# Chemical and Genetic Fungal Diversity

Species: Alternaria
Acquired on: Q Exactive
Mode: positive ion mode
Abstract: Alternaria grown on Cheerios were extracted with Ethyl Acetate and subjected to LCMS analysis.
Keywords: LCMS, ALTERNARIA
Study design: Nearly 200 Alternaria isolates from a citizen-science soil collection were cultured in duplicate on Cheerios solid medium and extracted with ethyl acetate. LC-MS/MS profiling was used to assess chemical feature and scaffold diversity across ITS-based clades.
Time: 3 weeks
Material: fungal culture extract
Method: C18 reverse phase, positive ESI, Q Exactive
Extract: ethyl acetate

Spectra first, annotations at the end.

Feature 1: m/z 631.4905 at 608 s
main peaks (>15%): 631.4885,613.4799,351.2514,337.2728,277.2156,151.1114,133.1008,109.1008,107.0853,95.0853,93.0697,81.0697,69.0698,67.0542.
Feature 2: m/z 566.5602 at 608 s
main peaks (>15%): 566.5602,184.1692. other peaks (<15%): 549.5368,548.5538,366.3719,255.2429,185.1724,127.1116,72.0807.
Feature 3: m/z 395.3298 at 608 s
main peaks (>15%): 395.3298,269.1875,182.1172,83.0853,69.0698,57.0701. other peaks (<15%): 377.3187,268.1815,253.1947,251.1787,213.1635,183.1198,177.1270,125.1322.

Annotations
1 (631.4905): The ion is C37H68NaO6+. Another ion of the same compound would help confirm this. Estimated probability 0.96.
Peak assignments: 67.0542 C5H7+; 69.0698 C5H9+; 81.0697 C6H9+; 93.0697 C7H9+; 95.0853 C7H11+; 107.0853 C8H11+; 109.1008 C8H13+; 133.1008 C10H13+; 151.1114 C10H15O+; 277.2156 C18H29O2+; 337.2728 C21H37O3+; 351.2514 C21H35O4+; 613.4799 C37H66NaO5+; 631.4885 precursor
2 (566.5602): C35H72N3O2+; most likely C35H71N3O2 as [M+H]+. No structure assigned. Likely class: Fatty Acyls. Estimated probability 0.88.
Peak assignments: 184.1692 C11H22NO+; 366.3719 C24H48NO+; 566.5602 precursor
Possible structures for C35H71N3O2 [M+H]+ (probability): CCCCCCCCCCCCCCCCCCCC(=O)NCCCCNCCCNC(=O)CCCCCCC (in silico) 0.14; other 0.86
3 (395.3298): The ion is C28H43O+. Likely class: Steroids and steroid derivatives.
Peak assignments: 57.0701 C4H9+; 69.0698 C5H9+; 83.0853 C6H11+; 125.1322 C9H17+; 177.1270 C12H17O+; 213.1635 C16H21+; 251.1787 C19H23+; 253.1947 C19H25+; 377.3187 C28H41+; 395.3298 precursor
